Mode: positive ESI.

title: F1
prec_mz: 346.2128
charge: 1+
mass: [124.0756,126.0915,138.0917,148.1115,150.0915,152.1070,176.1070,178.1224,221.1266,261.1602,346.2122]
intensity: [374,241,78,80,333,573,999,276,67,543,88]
assignment: ["C7H10NO+","C7H12NO+","C8H12NO+","C10H14N+ (C9H14N2O3 lost)","C9H12NO+ (C10H16N2O2 lost)","C9H14NO+ (C10H14N2O2 lost)","C11H14NO+ (C8H14N2O2 lost)","C11H16NO+ (C8H12N2O2 lost)",null,"C15H21N2O2+ (C4H7NO lost)","C19H28N3O3+ precursor"]
Result: Best ion formula, uncertain: C19H28N3O3+. Estimated probability 0.60. RT 147 s.

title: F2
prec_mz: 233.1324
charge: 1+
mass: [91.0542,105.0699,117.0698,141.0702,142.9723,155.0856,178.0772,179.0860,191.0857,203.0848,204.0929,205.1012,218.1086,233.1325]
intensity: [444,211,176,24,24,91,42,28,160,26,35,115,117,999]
assignment: ["C7H7+ (C11H10 lost)","C8H9+ (C10H8 lost)","C9H9+ (C9H8 lost)","C11H9+ (C7H8 lost)",null,"C12H11+ (C6H6 lost)",null,"C14H11+ (C4H6 lost)","C15H11+ (C3H6 lost)","C16H11+ (C2H6 lost)",null,"C16H13+ (C2H4 lost)","C17H14+•","C18H17+ precursor"]
Result: Ion formula C18H17+; adduct and structure open. Estimated probability 1.00. RT 267 s.

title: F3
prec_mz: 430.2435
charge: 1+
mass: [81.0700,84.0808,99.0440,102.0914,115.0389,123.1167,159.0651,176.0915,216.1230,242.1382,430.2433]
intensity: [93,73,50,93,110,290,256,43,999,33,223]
assignment: ["C6H9+","C5H10N+","C5H7O2+","C5H12NO+","C5H7O3+","C9H15+","C7H11O4+","C7H14NO4+","C10H18NO4+",null,"C21H36NO8+ precursor"]
Result: Ion formula C21H36NO8+; adduct and structure open. Class: Carboxylic acids and derivatives. Estimated probability 0.99. RT 188 s.

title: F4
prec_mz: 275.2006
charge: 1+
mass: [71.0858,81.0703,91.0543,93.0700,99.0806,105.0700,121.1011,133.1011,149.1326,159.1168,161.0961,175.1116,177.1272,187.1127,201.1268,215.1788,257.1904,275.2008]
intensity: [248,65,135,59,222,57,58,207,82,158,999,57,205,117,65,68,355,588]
assignment: ["C5H11+","C6H9+ (C12H18O2 lost)","C7H7+ (C11H20O2 lost)","C7H9+ (C11H18O2 lost)","C6H11O+ (C12H16O lost)","C8H9+ (C10H18O2 lost)","C9H13+ (C9H14O2 lost)","C10H13+ (C8H14O2 lost)","C11H17+ (C7H10O2 lost)","C12H15+ (C6H12O2 lost)","C11H13O+ (C7H14O lost)","C12H15O+ (C6H12O lost)","C12H17O+ (C6H10O lost)","C13H15O+ (C5H12O lost)","C14H17O+ (C4H10O lost)","C16H23+ (C2H4O2 lost)","C18H25O+ (H2O lost)","C18H27O2+ precursor"]
Result: Ion formula C18H27O2+; adduct and structure open. Estimated probability 1.00. RT 273 s.

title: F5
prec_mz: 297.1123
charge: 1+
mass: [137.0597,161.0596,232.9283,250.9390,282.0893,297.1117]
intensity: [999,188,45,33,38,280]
assignment: ["C8H9O2+ (C10H8O2 lost)","C10H9O2+ (C8H8O2 lost)",null,null,null,"C18H17O4+ precursor"]
Result: Likely formula C18H16O4 ([M+H]+, ion C18H17O4+). Estimated probability 0.75. RT 274 s.
Candidates for C18H16O4 [M+H]+, with the chance of each: 23% 2-[2-(4-hydroxy-3-methoxyphenyl)ethyl]chromen-4-one, COc1cc(CCc2cc(=O)c3ccccc3o2)ccc1O; 9% 2-[2-(2-hydroxy-4-methoxyphenyl)ethyl]chromen-4-one, COc1ccc(CCc2cc(=O)c3ccccc3o2)c(O)c1; 68% not listed

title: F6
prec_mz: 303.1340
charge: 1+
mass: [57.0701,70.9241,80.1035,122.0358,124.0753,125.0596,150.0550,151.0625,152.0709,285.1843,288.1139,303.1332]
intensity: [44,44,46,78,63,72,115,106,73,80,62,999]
assignment: ["C4H9+",null,null,"C7H6O2+•","C7H10NO+ (C9H9NO3 lost)","C7H9O2+ (C9H10N2O2 lost)","C8H8NO2+ (C8H11NO2 lost)","C8H9NO2+•","C8H10NO2+ (C8H9NO2 lost)",null,null,"C16H19N2O4+ precursor"]
Result: Ion formula C16H19N2O4+; adduct and structure open. Estimated probability 0.99. RT 286 s.

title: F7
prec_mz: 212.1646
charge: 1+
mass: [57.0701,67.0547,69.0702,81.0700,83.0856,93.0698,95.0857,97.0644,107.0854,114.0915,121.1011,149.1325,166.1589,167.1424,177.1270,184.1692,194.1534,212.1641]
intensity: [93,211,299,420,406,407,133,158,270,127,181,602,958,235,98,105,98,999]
assignment: ["C4H9+ (C8H13NO2 lost)","C5H7+ (C7H15NO2 lost)","C5H9+ (C7H13NO2 lost)","C6H9+ (C6H13NO2 lost)","C6H11+ (C6H11NO2 lost)","C7H9+ (C5H13NO2 lost)","C7H11+ (C5H11NO2 lost)","C6H9O+ (C6H13NO lost)","C8H11+ (C4H11NO2 lost)","C6H12NO+ (C6H10O lost)","C9H13+ (C3H9NO2 lost)","C11H17+ (CH5NO2 lost)","C11H20N+ (CH2O2 lost)","C11H19O+ (CH3NO lost)","C12H17O+ (H2O + NH3 lost)","C11H22NO+ (CO lost)","C12H20NO+ (H2O lost)","C12H22NO2+ precursor"]
Result: Ion formula C12H22NO2+; adduct and structure open. Estimated probability 1.00. RT 238 s.

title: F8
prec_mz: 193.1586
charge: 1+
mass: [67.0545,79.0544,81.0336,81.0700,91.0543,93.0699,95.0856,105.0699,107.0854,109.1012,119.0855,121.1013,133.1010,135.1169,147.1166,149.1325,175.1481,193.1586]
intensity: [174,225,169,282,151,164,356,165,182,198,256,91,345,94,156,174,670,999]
assignment: ["C5H7+ (C8H14O lost)","C6H7+ (C7H14O lost)","C5H5O+ (C8H16 lost)","C6H9+ (C7H12O lost)","C7H7+ (C6H14O lost)","C7H9+ (C6H12O lost)","C7H11+ (C6H10O lost)","C8H9+ (C5H12O lost)","C8H11+ (C5H10O lost)","C8H13+ (C5H8O lost)","C9H11+ (C4H10O lost)","C9H13+ (C4H8O lost)","C10H13+ (C3H8O lost)","C10H15+ (C3H6O lost)","C11H15+ (C2H6O lost)","C11H17+ (C2H4O lost)","C13H19+ (H2O lost)","C13H21O+ precursor"]
Result: Ion formula C13H21O+; adduct and structure open. Estimated probability 1.00. RT 284 s.

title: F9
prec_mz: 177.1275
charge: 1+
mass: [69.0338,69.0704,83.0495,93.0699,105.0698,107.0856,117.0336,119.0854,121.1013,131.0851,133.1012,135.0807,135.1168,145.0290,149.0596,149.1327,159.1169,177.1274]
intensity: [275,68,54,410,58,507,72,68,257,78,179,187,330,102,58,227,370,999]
assignment: ["C4H5O+ (C8H12 lost)","C5H9+ (C7H8O lost)","C5H7O+ (C7H10 lost)","C7H9+ (C5H8O lost)","C8H9+ (C4H8O lost)","C8H11+ (C4H6O lost)",null,"C9H11+ (C3H6O lost)","C9H13+ (C3H4O lost)","C10H11+ (C2H6O lost)","C10H13+ (C2H4O lost)","C9H11O+ (C3H6 lost)","C10H15+ (C2H2O lost)",null,null,"C11H17+ (CO lost)","C12H15+ (H2O lost)","C12H17O+ precursor"]
Result: Ion formula C12H17O+; adduct and structure open. Estimated probability 1.00. RT 175 s.

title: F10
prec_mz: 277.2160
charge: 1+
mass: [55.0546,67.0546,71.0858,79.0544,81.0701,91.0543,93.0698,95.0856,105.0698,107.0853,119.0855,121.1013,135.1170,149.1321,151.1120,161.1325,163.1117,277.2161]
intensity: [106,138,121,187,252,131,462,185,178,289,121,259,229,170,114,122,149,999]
assignment: ["C4H7+","C5H7+","C5H11+","C6H7+ (C12H22O2 lost)","C6H9+ (C12H20O2 lost)","C7H7+ (C11H22O2 lost)","C7H9+ (C11H20O2 lost)","C7H11+ (C11H18O2 lost)","C8H9+ (C10H20O2 lost)","C8H11+ (C10H18O2 lost)","C9H11+ (C9H18O2 lost)","C9H13+ (C9H16O2 lost)","C10H15+ (C8H14O2 lost)","C11H17+ (C7H12O2 lost)","C10H15O+ (C8H14O lost)","C12H17+ (C6H12O2 lost)","C11H15O+ (C7H14O lost)","C18H29O2+ precursor"]
Result: Ion formula C18H29O2+; adduct and structure open. Estimated probability 1.00. RT 265 s.

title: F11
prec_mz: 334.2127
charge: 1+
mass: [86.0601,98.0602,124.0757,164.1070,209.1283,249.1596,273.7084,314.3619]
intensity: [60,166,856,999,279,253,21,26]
assignment: ["C4H8NO+","C5H8NO+","C7H10NO+","C10H14NO+ (C8H14N2O2 lost)","C11H17N2O2+ (C7H11NO lost)","C14H21N2O2+ (C4H7NO lost)",null,null]
Result: Likely formula C18H27N3O3 ([M+H]+, ion C18H28N3O3+). Estimated probability 0.92. RT 170 s.
Candidates for C18H27N3O3 [M+H]+, with the chance of each: 7% O=C1CCCN1C=CCC(CCN1CCCC1=O)N1CCCC1=O (in silico); 3% O=C1CCCN1C1CC(N2CCCC2=O)CC(N2CCCC2=O)C1 (in silico); 90% not listed

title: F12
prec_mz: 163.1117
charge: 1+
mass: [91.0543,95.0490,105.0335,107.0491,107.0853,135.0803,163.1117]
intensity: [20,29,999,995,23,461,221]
assignment: [null,null,"C7H5O+ (C4H10 lost)","C7H7O+ (C4H8 lost)",null,"C9H11O+ (C2H4 lost)","C11H15O+ precursor"]
Result: Ion formula C11H15O+; adduct and structure open. Estimated probability 1.00. RT 260 s.

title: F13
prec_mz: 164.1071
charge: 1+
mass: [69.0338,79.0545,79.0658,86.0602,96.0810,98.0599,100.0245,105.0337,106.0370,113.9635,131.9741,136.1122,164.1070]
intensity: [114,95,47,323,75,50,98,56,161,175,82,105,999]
assignment: ["C4H5O+ (C6H9N lost)","C6H7+ (C4H7NO lost)",null,"C4H8NO+ (C6H6 lost)","C6H10N+ (C4H4O lost)","C5H8NO+ (C5H6 lost)",null,"C7H5O+ (C3H9N lost)",null,null,null,"C9H14N+ (CO lost)","C10H14NO+ precursor"]
Result: Ion formula C10H14NO+; adduct and structure open. Estimated probability 0.93. RT 158 s.

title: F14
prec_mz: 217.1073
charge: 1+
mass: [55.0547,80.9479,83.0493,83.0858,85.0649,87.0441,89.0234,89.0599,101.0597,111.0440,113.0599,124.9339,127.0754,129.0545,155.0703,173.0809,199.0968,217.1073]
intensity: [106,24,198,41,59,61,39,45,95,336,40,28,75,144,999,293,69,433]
assignment: ["C4H7+ (C6H10O5 lost)",null,"C5H7O+ (C5H10O4 lost)","C6H11+ (C4H6O5 lost)","C5H9O+ (C5H8O4 lost)","C4H7O2+ (C6H10O3 lost)",null,"C4H9O2+ (C6H8O3 lost)","C5H9O2+ (C5H8O3 lost)","C6H7O2+ (C4H10O3 lost)",null,null,"C7H11O2+ (C3H6O3 lost)","C6H9O3+ (C4H8O2 lost)","C8H11O3+ (C2H6O2 lost)","C8H13O4+ (C2H4O lost)","C10H15O4+ (H2O lost)","C10H17O5+ precursor"]
Result: Ion formula C10H17O5+; adduct and structure open. Estimated probability 0.99. RT 164 s.

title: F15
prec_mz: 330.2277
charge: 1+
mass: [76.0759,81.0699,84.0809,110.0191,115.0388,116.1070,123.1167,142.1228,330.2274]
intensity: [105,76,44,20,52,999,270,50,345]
assignment: ["C3H10NO+","C6H9+","C5H10N+",null,"C5H7O3+","C6H14NO+","C9H15+","C8H16NO+ (C9H16O4 lost)","C17H32NO5+ precursor"]
Result: Likely formula C17H31NO5 ([M+H]+, ion C17H32NO5+). Class: Fatty Acyls. Estimated probability 0.97. RT 153 s.
Candidates for C17H31NO5 [M+H]+, with the chance of each: 9% COCCN1C(C)(C)CC(OC(=O)CCCC(=O)O)CC1(C)C (in silico); 6% COCCN1C(C)(C)CC(OC(=O)CCC(=O)OC)CC1(C)C (in silico); 85% not listed

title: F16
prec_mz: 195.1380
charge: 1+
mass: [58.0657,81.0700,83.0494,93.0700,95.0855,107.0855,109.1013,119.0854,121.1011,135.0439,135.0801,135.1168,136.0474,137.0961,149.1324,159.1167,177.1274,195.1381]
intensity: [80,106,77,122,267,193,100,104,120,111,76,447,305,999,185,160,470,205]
assignment: [null,"C6H9+ (C6H10O2 lost)","C5H7O+ (C7H12O lost)","C7H9+ (C5H10O2 lost)","C7H11+ (C5H8O2 lost)","C8H11+ (C4H8O2 lost)","C8H13+ (C4H6O2 lost)","C9H11+ (C3H8O2 lost)","C9H13+ (C3H6O2 lost)",null,"C9H11O+ (C3H8O lost)","C10H15+ (C2H4O2 lost)",null,"C9H13O+ (C3H6O lost)","C11H17+ (CH2O2 lost)","C12H15+ (2 H2O lost)","C12H17O+ (H2O lost)","C12H19O2+ precursor"]
Result: Ion formula C12H19O2+; adduct and structure open. Estimated probability 1.00. RT 175 s.

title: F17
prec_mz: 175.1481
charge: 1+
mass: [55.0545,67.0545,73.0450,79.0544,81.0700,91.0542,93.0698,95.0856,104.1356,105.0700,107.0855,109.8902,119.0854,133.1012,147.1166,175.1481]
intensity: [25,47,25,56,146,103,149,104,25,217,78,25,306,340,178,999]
assignment: ["C4H7+ (C9H12 lost)","C5H7+ (C8H12 lost)",null,"C6H7+ (C7H12 lost)","C6H9+ (C7H10 lost)","C7H7+ (C6H12 lost)","C7H9+ (C6H10 lost)","C7H11+ (C6H8 lost)",null,"C8H9+ (C5H10 lost)","C8H11+ (C5H8 lost)",null,"C9H11+ (C4H8 lost)","C10H13+ (C3H6 lost)","C11H15+ (C2H4 lost)","C13H19+ precursor"]
Result: Ion formula C13H19+; adduct and structure open. Estimated probability 1.00. RT 285 s.

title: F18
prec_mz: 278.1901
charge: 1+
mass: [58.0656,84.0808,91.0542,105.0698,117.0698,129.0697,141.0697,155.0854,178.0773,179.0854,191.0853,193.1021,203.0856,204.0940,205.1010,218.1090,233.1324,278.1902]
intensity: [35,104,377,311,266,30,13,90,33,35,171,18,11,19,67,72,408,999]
assignment: ["C3H8N+ dimethyliminium","C5H10N+ (C15H14 lost)","C7H7+ benzyl/tropylium","C8H9+ (C12H15N lost)","C9H9+ (C11H15N lost)","C10H9+ (C10H15N lost)","C11H9+ (C9H15N lost)","C12H11+ (C8H13N lost)",null,"C14H11+ (C6H13N lost)","C15H11+ (C5H13N lost)","C15H13+ (C5H11N lost)",null,null,"C16H13+ from *C=C1c2ccccc2CCc2ccccc21","C17H14+•","C18H17+ (C2H7N lost)","C20H24N+ precursor"]
Result: [M+H]+, C20H23N, CN(C)CCC=C1c2ccccc2CCc2ccccc21, Amitriptyline [level 2]. (Benzenoids / Dibenzocycloheptenes). RT 266 s.

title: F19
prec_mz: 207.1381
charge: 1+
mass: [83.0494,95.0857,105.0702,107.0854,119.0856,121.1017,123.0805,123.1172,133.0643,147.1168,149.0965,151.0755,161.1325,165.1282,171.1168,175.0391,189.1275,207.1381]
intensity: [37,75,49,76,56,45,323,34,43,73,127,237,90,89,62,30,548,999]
assignment: ["C5H7O+ (C8H12O lost)","C7H11+ (C6H8O2 lost)","C8H9+ (C5H10O2 lost)","C8H11+ (C5H8O2 lost)","C9H11+ (C4H8O2 lost)","C9H13+ (C4H6O2 lost)","C8H11O+ (C5H8O lost)","C9H15+ (C4H4O2 lost)","C9H9O+ (C4H10O lost)","C11H15+ (C2H4O2 lost)","C10H13O+ (C3H6O lost)","C9H11O2+ (C4H8 lost)","C12H17+ (CH2O2 lost)","C11H17O+ (C2H2O lost)","C13H15+ (2 H2O lost)",null,"C13H17O+ (H2O lost)","C13H19O2+ precursor"]
Result: Ion formula C13H19O2+; adduct and structure open. Estimated probability 1.00. RT 177 s.
Candidates for C13H18O2 [M+H]+, with the chance of each: 7% 4-Oxo-b-ionone, CC(=O)C=CC1=C(C)C(=O)CCC1(C)C; 5% 3,5,5-trimethyl-4-[(E)-3-oxobut-1-enyl]cyclohex-2-en-1-one, CC(=O)C=CC1C(C)=CC(=O)CC1(C)C; 5% CC1=CCC2(O1)C(C)=CC(=O)CC2(C)C; 83% not listed

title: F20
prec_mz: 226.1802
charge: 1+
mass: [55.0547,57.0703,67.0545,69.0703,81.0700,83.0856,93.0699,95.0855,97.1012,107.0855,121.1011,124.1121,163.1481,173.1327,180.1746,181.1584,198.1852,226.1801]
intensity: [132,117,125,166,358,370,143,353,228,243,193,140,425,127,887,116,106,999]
assignment: ["C4H7+ (C9H17NO2 lost)","C4H9+ (C9H15NO2 lost)","C5H7+ (C8H17NO2 lost)","C5H9+ (C8H15NO2 lost)","C6H9+ (C7H15NO2 lost)","C6H11+ (C7H13NO2 lost)","C7H9+ (C6H15NO2 lost)","C7H11+ (C6H13NO2 lost)","C7H13+ (C6H11NO2 lost)","C8H11+ (C5H13NO2 lost)","C9H13+ (C4H11NO2 lost)","C8H14N+ (C5H10O2 lost)","C12H19+ (CH5NO2 lost)",null,"C12H22N+ (CH2O2 lost)","C12H21O+ (CH3NO lost)",null,"C13H24NO2+ precursor"]
Result: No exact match. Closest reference: FA 13:1;O2 ([M+H-H2O]+ 227.1642), shifted by -0.9840 (+HN -O). That gives C13H24NO2+. Likely change: O replaced by NH (such as acid to amide). The formula is firmer than the structure. RT 260 s.

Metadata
Source given for the study: environmental samples
Instrument: Q Exactive
Study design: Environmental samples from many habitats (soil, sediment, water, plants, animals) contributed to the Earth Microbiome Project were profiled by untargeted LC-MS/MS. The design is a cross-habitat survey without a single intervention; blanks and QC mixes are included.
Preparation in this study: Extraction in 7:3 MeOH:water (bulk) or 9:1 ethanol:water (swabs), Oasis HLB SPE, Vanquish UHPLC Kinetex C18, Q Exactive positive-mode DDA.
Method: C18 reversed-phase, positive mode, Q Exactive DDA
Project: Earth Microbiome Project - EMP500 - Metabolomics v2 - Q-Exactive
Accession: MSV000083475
